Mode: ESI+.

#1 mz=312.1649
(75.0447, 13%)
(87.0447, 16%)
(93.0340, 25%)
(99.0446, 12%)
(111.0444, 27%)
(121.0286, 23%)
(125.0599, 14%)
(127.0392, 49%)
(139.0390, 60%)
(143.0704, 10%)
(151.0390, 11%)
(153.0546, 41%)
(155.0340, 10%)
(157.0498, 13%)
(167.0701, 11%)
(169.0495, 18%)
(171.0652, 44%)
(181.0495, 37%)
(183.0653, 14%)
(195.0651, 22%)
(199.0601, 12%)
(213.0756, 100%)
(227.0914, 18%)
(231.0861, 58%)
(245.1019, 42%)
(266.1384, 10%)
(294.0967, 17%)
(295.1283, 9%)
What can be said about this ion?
Ion C12H26NO8+, likely [M+NH4]+ of C12H22O8; structure open. Retention 185 s.
Assigned peaks: 245.1019: C11H17O6+ (loss of CH9NO2); 231.0861: C10H15O6+ (loss of C2H11NO2); 227.0914: C11H15O5+ (loss of CH11NO3); 213.0756: C10H13O5+ (loss of C2H13NO3); 199.0601: C9H11O5+; 195.0651: C10H11O4+; 183.0653: C9H11O4+; 181.0495: C9H9O4+; 171.0652: C8H11O4+; 169.0495: C8H9O4+; 167.0701: C9H11O3+; 157.0498: C7H9O4+; 155.0340: C7H7O4+; 153.0546: C8H9O3+; 151.0390: C8H7O3+; 143.0704: C7H11O3+; 139.0390: C7H7O3+; 127.0392: C6H7O3+; 125.0599: C7H9O2+; 121.0286: C7H5O2+; 111.0444: C6H7O2+; 99.0446: C5H7O2+; 93.0340: C6H5O+; 87.0447: C4H7O2+; 75.0447: C3H7O2+

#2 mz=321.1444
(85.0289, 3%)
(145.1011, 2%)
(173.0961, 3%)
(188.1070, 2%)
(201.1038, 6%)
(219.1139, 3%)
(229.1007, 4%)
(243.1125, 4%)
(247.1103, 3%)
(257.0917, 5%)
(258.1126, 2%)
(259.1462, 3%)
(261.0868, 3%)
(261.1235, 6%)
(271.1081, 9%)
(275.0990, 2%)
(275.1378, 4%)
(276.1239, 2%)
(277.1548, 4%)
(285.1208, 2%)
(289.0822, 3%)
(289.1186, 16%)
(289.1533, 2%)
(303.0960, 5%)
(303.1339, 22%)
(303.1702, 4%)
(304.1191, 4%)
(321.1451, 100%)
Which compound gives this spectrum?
Composition C16H21N2O5+; not identified further. Retention 197 s.
Assigned peaks: 321.1451: C16H21N2O5+ precursor; 304.1191: C16H18NO5+ (loss of NH3); 303.1339: C16H19N2O4+ (loss of H2O); 289.1186: C15H17N2O4+ (loss of CH4O); 277.1548: C15H21N2O3+ (loss of CO2); 276.1239: C15H18NO4+ (loss of CH3NO); 271.1081: C15H15N2O3+ (loss of CH6O2); 261.1235: C14H17N2O3+ (loss of C2H4O2); 261.0868: C13H13N2O4+ (loss of C3H8O); 258.1126: C15H16NO3+ (loss of CH5NO2); 243.1125: C14H15N2O2+ (loss of C2H6O3); 219.1139: C12H15N2O2+; 188.1070: C12H14NO+; 173.0961: C12H13O+; 145.1011: C11H13+; 85.0289: C4H5O2+
Chance of each structure for C16H22N2O6 [M+H-H2O]+: Pyriferine b, C=C1CCC(OC)C(=O)C1=C(O)C1(C)NC(=O)CCC(N)C(=O)O1 (0.18); other (0.82)

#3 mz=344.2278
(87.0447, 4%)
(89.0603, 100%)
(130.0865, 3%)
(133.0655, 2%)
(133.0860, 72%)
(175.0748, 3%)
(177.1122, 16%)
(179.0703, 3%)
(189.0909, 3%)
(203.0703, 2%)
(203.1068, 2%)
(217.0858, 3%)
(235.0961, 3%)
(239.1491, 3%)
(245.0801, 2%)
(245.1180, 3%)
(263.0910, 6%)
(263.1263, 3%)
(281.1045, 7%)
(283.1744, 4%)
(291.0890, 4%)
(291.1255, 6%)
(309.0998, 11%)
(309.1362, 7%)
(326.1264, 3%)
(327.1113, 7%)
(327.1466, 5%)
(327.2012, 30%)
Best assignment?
[M+NH4]+ of C14H30O8: heptaethylene glycol, OCCOCCOCCOCCOCCOCCOCCO, or an isomer much like it. Retention 189 s.
Assigned peaks: 177.1122: C8H17O4+; 133.0860: C6H13O3+; 89.0603: C4H9O2+
Chance of each structure for C14H30O8 [M+NH4]+: heptaethylene glycol, OCCOCCOCCOCCOCCOCCOCCO (0.15); other (0.85)

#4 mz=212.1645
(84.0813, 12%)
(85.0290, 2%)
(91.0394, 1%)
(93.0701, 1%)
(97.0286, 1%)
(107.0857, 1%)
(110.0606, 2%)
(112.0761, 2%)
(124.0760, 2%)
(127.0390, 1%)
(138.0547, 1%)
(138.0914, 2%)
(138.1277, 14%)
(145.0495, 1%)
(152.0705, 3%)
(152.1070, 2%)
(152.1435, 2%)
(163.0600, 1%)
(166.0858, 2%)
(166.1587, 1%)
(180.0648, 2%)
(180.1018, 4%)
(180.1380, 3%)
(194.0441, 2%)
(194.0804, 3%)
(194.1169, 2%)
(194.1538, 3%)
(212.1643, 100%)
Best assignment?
Composition C12H22NO2+; not identified further. Retention 169 s.
Assigned peaks: 212.1643: C12H22NO2+ precursor; 194.1538: C12H20NO+ (loss of H2O); 180.1380: C11H18NO+ (loss of CH4O); 166.1587: C11H20N+ (loss of CH2O2); 152.1435: C10H18N+ (loss of C2H4O2); 152.1070: C9H14NO+ (loss of C3H8O); 138.1277: C9H16N+ (loss of C3H6O2); 138.0914: C8H12NO+ (loss of C4H10O); 124.0760: C7H10NO+ (loss of C5H12O); 112.0761: C6H10NO+; 110.0606: C6H8NO+; 107.0857: C8H11+; 97.0286: C5H5O2+; 93.0701: C7H9+; 85.0290: C4H5O2+; 84.0813: C5H10N+

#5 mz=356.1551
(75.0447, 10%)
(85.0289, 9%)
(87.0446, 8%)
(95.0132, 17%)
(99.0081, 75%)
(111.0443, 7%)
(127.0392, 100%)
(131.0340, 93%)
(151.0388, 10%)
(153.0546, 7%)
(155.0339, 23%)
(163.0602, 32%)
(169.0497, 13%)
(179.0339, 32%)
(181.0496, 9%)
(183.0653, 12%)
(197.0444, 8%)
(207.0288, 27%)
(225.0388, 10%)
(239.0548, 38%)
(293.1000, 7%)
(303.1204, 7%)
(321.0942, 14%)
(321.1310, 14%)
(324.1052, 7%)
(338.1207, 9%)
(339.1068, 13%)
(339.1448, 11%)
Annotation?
Ion C13H26NO10+, likely [M+NH4]+ of C13H22O10; structure open. Retention 205 s.
Assigned peaks: 239.0548: C11H11O6+; 183.0653: C9H11O4+; 181.0496: C9H9O4+; 179.0339: C9H7O4+; 169.0497: C8H9O4+; 163.0602: C6H11O5+; 155.0339: C7H7O4+; 153.0546: C8H9O3+; 151.0388: C8H7O3+; 131.0340: C5H7O4+; 127.0392: C6H7O3+; 111.0443: C6H7O2+; 99.0081: C4H3O3+; 95.0132: C5H3O2+; 87.0446: C4H7O2+; 85.0289: C4H5O2+; 75.0447: C3H7O2+

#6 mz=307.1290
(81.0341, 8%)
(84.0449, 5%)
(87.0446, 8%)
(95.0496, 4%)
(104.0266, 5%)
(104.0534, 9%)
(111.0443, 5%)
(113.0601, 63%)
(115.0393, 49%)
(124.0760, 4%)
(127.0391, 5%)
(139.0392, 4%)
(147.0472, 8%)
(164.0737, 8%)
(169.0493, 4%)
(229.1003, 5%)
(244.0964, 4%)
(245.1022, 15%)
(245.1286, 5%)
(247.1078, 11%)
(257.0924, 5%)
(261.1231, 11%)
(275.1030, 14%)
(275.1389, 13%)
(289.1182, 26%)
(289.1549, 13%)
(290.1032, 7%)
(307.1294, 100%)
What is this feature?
Composition C15H19N2O5+; not identified further. Retention 187 s.
Assigned peaks: 307.1294: C15H19N2O5+ precursor; 290.1032: C15H16NO5+ (loss of NH3); 289.1182: C15H17N2O4+ (loss of H2O); 275.1030: C14H15N2O4+ (loss of CH4O); 257.0924: C14H13N2O3+ (loss of CH6O2); 247.1078: C13H15N2O3+ (loss of C2H4O2); 245.1286: C14H17N2O2+ (loss of CH2O3); 169.0493: C8H9O4+; 139.0392: C7H7O3+; 127.0391: C6H7O3+; 124.0760: C7H10NO+; 115.0393: C5H7O3+; 113.0601: C6H9O2+; 111.0443: C6H7O2+; 95.0496: C6H7O+; 87.0446: C4H7O2+; 84.0449: C4H6NO+; 81.0341: C5H5O+

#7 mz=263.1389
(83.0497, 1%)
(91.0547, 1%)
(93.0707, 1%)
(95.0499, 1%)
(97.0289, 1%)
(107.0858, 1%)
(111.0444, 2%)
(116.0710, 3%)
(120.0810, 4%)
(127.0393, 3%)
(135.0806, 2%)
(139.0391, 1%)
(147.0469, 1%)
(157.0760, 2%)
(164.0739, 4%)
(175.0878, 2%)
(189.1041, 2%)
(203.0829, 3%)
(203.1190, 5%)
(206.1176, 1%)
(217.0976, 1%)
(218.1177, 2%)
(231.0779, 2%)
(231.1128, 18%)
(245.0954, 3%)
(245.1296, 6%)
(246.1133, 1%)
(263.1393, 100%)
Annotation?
Composition C14H19N2O3+; not identified further. Retention 206 s.
Assigned peaks: 263.1393: C14H19N2O3+ precursor; 246.1133: C14H16NO3+ (loss of NH3); 245.1296: C14H17N2O2+ (loss of H2O); 231.1128: C13H15N2O2+ (loss of CH4O); 218.1177: C13H16NO2+ (loss of CH3NO); 217.0976: C12H13N2O2+ (loss of C2H6O); 206.1176: C12H16NO2+ (loss of C2H3NO); 203.1190: C12H15N2O+ (loss of C2H4O2); 203.0829: C11H11N2O2+ (loss of C3H8O); 175.0878: C10H11N2O+ (loss of C4H8O2); 157.0760: C10H9N2+; 139.0391: C7H7O3+; 135.0806: C9H11O+; 127.0393: C6H7O3+; 120.0810: C8H10N+; 116.0710: C5H10NO2+; 111.0444: C6H7O2+; 107.0858: C8H11+; 97.0289: C5H5O2+; 95.0499: C6H7O+; 93.0707: C7H9+; 91.0547: C7H7+; 83.0497: C5H7O+

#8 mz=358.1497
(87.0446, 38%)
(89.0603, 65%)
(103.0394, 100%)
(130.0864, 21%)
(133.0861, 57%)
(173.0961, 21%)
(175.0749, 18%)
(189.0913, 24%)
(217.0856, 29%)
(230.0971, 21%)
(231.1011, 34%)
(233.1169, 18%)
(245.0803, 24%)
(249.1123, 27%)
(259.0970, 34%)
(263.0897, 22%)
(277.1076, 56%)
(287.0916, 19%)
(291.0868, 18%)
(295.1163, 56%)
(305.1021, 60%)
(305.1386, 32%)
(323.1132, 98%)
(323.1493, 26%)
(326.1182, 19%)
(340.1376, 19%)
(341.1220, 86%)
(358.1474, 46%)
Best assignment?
Composition C16H24NO8+; not identified further. Retention 202 s.
Assigned peaks: 358.1474: C16H24NO8+ precursor; 323.1132: C16H19O7+ (loss of H2O + NH3); 305.1021: C16H17O6+ (loss of 2 H2O + NH3); 291.0868: C15H15O6+ (loss of CH9NO2); 287.0916: C16H15O5+ (loss of H9NO3); 277.1076: C15H17O5+ (loss of CH7NO3); 259.0970: C15H15O4+ (loss of CH9NO4); 249.1123: C14H17O4+; 217.0856: C13H13O3+; 189.0913: C12H13O2+; 175.0749: C11H11O2+; 173.0961: C12H13O+; 133.0861: C6H13O3+; 103.0394: C4H7O3+; 89.0603: C4H9O2+; 87.0446: C4H7O2+

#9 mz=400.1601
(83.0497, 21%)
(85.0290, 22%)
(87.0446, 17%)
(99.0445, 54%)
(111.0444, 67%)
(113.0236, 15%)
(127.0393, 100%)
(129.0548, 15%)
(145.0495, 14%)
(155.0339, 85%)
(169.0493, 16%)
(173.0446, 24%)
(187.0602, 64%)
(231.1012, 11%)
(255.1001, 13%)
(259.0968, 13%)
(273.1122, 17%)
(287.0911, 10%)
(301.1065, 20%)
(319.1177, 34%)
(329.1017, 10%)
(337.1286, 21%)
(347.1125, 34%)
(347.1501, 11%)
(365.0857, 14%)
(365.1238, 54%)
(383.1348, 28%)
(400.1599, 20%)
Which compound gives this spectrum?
Ion C18H26NO9+, likely [M+NH4]+ of C18H22O9; structure open. Retention 200 s.
Assigned peaks: 400.1599: C18H26NO9+ precursor; 383.1348: C18H23O9+ (loss of NH3); 365.1238: C18H21O8+ (loss of H2O + NH3); 347.1125: C18H19O7+ (loss of 2 H2O + NH3); 337.1286: C17H21O7+ (loss of CH5NO2); 319.1177: C17H19O6+ (loss of CH7NO3); 273.1122: C16H17O4+; 259.0968: C15H15O4+; 231.1012: C14H15O3+; 187.0602: C8H11O5+; 173.0446: C7H9O5+; 169.0493: C8H9O4+; 155.0339: C7H7O4+; 145.0495: C6H9O4+; 129.0548: C6H9O3+; 127.0393: C6H7O3+; 113.0236: C5H5O3+; 111.0444: C6H7O2+; 99.0445: C5H7O2+; 87.0446: C4H7O2+; 85.0290: C4H5O2+; 83.0497: C5H7O+

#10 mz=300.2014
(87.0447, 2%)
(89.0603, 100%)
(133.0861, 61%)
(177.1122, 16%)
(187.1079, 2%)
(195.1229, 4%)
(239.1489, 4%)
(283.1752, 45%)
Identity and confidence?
[M+NH4]+ of C12H26O7: Hexaethylene glycol, OCCOCCOCCOCCOCCOCCO. Likely class: Organooxygen compounds. Retention 173 s.
Assigned peaks: 283.1752: C12H27O7+ (loss of NH3); 133.0861: C6H13O3+; 89.0603: C4H9O2+
Chance of each structure for C12H26O7 [M+NH4]+: Hexaethylene glycol, OCCOCCOCCOCCOCCOCCO (0.95); other (0.05)

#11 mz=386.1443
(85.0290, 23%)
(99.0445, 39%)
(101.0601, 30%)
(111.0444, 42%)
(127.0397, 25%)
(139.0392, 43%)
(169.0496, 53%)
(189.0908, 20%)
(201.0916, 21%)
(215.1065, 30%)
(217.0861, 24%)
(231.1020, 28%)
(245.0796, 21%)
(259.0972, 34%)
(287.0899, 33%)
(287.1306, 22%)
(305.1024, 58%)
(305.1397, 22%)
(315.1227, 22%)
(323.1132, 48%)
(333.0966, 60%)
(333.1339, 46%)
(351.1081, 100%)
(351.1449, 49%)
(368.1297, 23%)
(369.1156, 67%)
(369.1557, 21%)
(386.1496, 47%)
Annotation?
Ion C17H24NO9+, likely [M+NH4]+ of C17H20O9; structure open. Retention 185 s.
Assigned peaks: 386.1496: C17H24NO9+ precursor; 351.1081: C17H19O8+ (loss of H2O + NH3); 323.1132: C16H19O7+ (loss of CH5NO2); 305.1024: C16H17O6+ (loss of CH7NO3); 259.0972: C15H15O4+; 231.1020: C14H15O3+; 217.0861: C13H13O3+; 215.1065: C14H15O2+; 201.0916: C13H13O2+; 189.0908: C12H13O2+; 169.0496: C8H9O4+; 139.0392: C7H7O3+; 127.0397: C6H7O3+; 111.0444: C6H7O2+; 101.0601: C5H9O2+; 99.0445: C5H7O2+; 85.0290: C4H5O2+

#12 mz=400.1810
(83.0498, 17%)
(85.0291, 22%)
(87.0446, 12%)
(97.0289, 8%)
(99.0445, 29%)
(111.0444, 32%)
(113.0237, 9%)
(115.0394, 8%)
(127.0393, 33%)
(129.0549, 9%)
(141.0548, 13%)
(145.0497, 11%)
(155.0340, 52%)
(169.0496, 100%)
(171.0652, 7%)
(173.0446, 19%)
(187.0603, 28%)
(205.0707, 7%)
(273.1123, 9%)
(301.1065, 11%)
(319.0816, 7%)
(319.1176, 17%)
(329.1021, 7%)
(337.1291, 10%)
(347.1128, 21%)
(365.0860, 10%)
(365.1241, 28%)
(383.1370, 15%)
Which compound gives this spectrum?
Ion C15H30NO11+, likely [M+NH4]+ of C15H26O11; structure open. Likely class: Organooxygen compounds. Retention 173 s.
Assigned peaks: 205.0707: C8H13O6+; 187.0603: C8H11O5+; 173.0446: C7H9O5+; 171.0652: C8H11O4+; 169.0496: C8H9O4+; 155.0340: C7H7O4+; 145.0497: C6H9O4+; 141.0548: C7H9O3+; 129.0549: C6H9O3+; 127.0393: C6H7O3+; 115.0394: C5H7O3+; 113.0237: C5H5O3+; 111.0444: C6H7O2+; 99.0445: C5H7O2+; 97.0289: C5H5O2+; 87.0446: C4H7O2+; 85.0291: C4H5O2+; 83.0498: C5H7O+

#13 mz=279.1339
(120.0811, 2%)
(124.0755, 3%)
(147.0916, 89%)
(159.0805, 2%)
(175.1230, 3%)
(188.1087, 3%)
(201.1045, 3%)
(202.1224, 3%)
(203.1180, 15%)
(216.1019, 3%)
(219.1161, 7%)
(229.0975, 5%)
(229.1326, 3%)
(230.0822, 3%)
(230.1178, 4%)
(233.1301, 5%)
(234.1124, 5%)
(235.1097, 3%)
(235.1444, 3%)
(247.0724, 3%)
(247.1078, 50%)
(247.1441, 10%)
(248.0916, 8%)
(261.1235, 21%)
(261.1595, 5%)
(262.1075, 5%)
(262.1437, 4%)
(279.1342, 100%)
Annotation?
Composition C14H19N2O4+; not identified further. Likely class: Nucleoside and nucleotide analogues. Retention 196 s.
Assigned peaks: 279.1342: C14H19N2O4+ precursor; 262.1075: C14H16NO4+ (loss of NH3); 261.1235: C14H17N2O3+ (loss of H2O); 248.0916: C13H14NO4+ (loss of CH5N); 247.1078: C13H15N2O3+ (loss of CH4O); 234.1124: C13H16NO3+ (loss of CH3NO); 229.0975: C13H13N2O2+ (loss of CH6O2); 203.1180: C12H15N2O+ (loss of C2H4O3); 147.0916: C9H11N2+

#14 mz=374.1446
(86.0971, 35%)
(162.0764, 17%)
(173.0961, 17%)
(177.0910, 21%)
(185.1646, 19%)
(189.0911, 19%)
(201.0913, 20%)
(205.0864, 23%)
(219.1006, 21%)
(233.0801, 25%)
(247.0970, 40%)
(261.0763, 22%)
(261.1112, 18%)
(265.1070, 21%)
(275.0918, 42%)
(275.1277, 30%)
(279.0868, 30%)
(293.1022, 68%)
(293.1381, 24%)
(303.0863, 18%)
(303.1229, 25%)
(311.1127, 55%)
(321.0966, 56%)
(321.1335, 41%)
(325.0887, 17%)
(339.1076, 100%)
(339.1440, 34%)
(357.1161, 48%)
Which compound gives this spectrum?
Composition C16H24NO9+; not identified further. Retention 192 s.
Assigned peaks: 339.1076: C16H19O8+ (loss of H2O + NH3); 311.1127: C15H19O7+ (loss of CH5NO2); 303.0863: C16H15O6+ (loss of H9NO3); 293.1022: C15H17O6+ (loss of CH7NO3); 279.0868: C14H15O6+ (loss of C2H9NO3); 275.0918: C15H15O5+ (loss of CH9NO4); 265.1070: C14H17O5+; 261.0763: C14H13O5+; 247.0970: C14H15O4+; 205.0864: C12H13O3+; 201.0913: C13H13O2+; 189.0911: C12H13O2+; 177.0910: C11H13O2+; 173.0961: C12H13O+; 162.0764: C6H12NO4+

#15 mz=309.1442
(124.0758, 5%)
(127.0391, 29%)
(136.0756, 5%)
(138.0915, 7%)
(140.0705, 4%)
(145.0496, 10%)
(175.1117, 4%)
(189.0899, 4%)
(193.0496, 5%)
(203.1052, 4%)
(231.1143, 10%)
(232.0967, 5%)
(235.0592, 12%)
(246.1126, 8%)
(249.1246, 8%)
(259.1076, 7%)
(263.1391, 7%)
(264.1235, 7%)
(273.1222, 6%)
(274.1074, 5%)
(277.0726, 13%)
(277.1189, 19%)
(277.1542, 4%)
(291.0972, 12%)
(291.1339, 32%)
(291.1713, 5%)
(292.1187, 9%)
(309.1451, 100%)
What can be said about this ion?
Composition C15H21N2O5+; not identified further. Retention 192 s.
Assigned peaks: 309.1451: C15H21N2O5+ precursor; 292.1187: C15H18NO5+ (loss of NH3); 291.1339: C15H19N2O4+ (loss of H2O); 277.1189: C14H17N2O4+ (loss of CH4O); 274.1074: C15H16NO4+ (loss of H2O + NH3); 264.1235: C14H18NO4+ (loss of CH3NO); 263.1391: C14H19N2O3+ (loss of CH2O2); 259.1076: C14H15N2O3+ (loss of CH6O2); 249.1246: C13H17N2O3+ (loss of C2H4O2); 246.1126: C14H16NO3+ (loss of CH5NO2); 232.0967: C13H14NO3+ (loss of C2H7NO2); 231.1143: C13H15N2O2+ (loss of C2H6O3); 193.0496: C10H9O4+; 175.1117: C12H15O+; 145.0496: C6H9O4+; 140.0705: C7H10NO2+; 138.0915: C8H12NO+; 136.0756: C8H10NO+; 127.0391: C6H7O3+; 124.0758: C7H10NO+

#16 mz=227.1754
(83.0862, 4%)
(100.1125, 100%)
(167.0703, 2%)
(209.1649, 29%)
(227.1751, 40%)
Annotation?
Composition C12H23N2O2+; not identified further. Retention 175 s.
Assigned peaks: 227.1751: C12H23N2O2+ precursor; 209.1649: C12H21N2O+ (loss of H2O); 100.1125: C6H14N+; 83.0862: C6H11+

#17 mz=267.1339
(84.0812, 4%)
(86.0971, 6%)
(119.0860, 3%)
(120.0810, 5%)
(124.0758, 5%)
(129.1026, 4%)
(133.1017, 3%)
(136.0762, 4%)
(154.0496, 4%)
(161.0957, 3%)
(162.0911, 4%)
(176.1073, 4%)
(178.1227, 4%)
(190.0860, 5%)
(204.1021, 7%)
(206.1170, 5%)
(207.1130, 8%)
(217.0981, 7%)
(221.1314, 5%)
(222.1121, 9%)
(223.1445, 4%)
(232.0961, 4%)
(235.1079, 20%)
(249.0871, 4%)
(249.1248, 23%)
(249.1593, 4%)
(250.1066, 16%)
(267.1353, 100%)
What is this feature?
Composition C13H19N2O4+; not identified further. Retention 178 s.
Assigned peaks: 267.1353: C13H19N2O4+ precursor; 249.1248: C13H17N2O3+ (loss of H2O); 235.1079: C12H15N2O3+ (loss of CH4O); 223.1445: C12H19N2O2+ (loss of CO2); 222.1121: C12H16NO3+ (loss of CH3NO); 217.0981: C12H13N2O2+ (loss of CH6O2); 207.1130: C11H15N2O2+ (loss of C2H4O2); 204.1021: C12H14NO2+ (loss of CH5NO2); 190.0860: C11H12NO2+ (loss of C2H7NO2); 178.1227: C11H16NO+ (loss of C2H3NO3); 176.1073: C11H14NO+ (loss of C2H5NO3); 162.0911: C10H12NO+; 161.0957: C11H13O+; 154.0496: C7H8NO3+; 136.0762: C8H10NO+; 133.1017: C10H13+; 129.1026: C6H13N2O+; 124.0758: C7H10NO+; 120.0810: C8H10N+; 119.0860: C9H11+; 86.0971: C5H12N+; 84.0812: C5H10N+

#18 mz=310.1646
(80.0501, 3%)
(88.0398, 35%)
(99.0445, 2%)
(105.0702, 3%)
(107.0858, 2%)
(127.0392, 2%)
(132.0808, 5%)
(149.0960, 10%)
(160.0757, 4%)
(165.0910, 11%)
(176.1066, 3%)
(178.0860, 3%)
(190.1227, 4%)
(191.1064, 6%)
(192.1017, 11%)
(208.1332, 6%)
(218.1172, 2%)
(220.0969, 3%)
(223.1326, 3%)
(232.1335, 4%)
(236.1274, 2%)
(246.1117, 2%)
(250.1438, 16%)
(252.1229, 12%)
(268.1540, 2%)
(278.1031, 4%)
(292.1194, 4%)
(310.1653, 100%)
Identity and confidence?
Composition C16H24NO5+; not identified further. Retention 201 s.
Assigned peaks: 310.1653: C16H24NO5+ precursor; 252.1229: C13H18NO4+ (loss of C3H6O); 250.1438: C14H20NO3+ (loss of C2H4O2); 232.1335: C14H18NO2+ (loss of C2H6O3); 223.1326: C13H19O3+ (loss of C3H5NO2); 220.0969: C12H14NO3+ (loss of C4H10O2); 218.1172: C13H16NO2+ (loss of C3H8O3); 208.1332: C12H18NO2+; 192.1017: C11H14NO2+; 191.1064: C12H15O2+; 190.1227: C12H16NO+; 178.0860: C10H12NO2+; 176.1066: C11H14NO+; 165.0910: C10H13O2+; 160.0757: C10H10NO+; 149.0960: C10H13O+; 132.0808: C9H10N+; 127.0392: C6H7O3+; 107.0858: C8H11+; 105.0702: C8H9+; 99.0445: C5H7O2+; 88.0398: C3H6NO2+; 80.0501: C5H6N+

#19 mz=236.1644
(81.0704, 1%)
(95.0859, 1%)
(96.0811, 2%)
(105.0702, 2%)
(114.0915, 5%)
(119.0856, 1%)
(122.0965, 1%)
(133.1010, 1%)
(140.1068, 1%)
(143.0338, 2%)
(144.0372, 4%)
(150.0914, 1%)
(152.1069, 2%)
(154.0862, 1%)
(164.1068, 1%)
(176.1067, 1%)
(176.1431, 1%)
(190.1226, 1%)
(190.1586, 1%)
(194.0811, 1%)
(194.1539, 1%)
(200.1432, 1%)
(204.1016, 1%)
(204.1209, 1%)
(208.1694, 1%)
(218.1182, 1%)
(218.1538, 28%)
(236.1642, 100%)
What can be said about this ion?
Composition C14H22NO2+; not identified further. Retention 213 s.
Assigned peaks: 236.1642: C14H22NO2+ precursor; 218.1538: C14H20NO+ (loss of H2O); 208.1694: C13H22NO+ (loss of CO); 194.1539: C12H20NO+ (loss of C2H2O); 190.1226: C12H16NO+ (loss of C2H6O); 176.1067: C11H14NO+ (loss of C3H8O); 152.1069: C9H14NO+ (loss of C5H8O); 114.0915: C6H12NO+; 105.0702: C8H9+; 96.0811: C6H10N+

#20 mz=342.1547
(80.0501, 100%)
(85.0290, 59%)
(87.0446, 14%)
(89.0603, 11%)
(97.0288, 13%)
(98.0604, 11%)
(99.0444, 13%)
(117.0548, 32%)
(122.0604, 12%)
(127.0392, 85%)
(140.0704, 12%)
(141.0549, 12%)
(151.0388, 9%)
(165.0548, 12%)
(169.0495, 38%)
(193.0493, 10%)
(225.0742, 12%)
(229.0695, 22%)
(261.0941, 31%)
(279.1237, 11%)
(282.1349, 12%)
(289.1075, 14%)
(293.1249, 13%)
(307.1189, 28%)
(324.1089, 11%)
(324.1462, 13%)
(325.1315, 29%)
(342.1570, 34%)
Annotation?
Composition C16H24NO7+; not identified further. Retention 209 s.
Assigned peaks: 342.1570: C16H24NO7+ precursor; 307.1189: C16H19O6+ (loss of H2O + NH3); 289.1075: C16H17O5+ (loss of 2 H2O + NH3); 282.1349: C14H20NO5+ (loss of C2H4O2); 279.1237: C15H19O5+ (loss of CH5NO2); 193.0493: C10H9O4+; 169.0495: C8H9O4+; 165.0548: C9H9O3+; 151.0388: C8H7O3+; 141.0549: C7H9O3+; 140.0704: C7H10NO2+; 127.0392: C6H7O3+; 122.0604: C7H8NO+; 117.0548: C5H9O3+; 99.0444: C5H7O2+; 98.0604: C5H8NO+; 97.0288: C5H5O2+; 89.0603: C4H9O2+; 87.0446: C4H7O2+; 85.0290: C4H5O2+; 80.0501: C5H6N+

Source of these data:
Source given for the study: environmental samples
Mass spectrometer: Q Exactive
Extract: solid-phase extraction, PPL cartridge
Material: seawater dissolved organic matter
Setting: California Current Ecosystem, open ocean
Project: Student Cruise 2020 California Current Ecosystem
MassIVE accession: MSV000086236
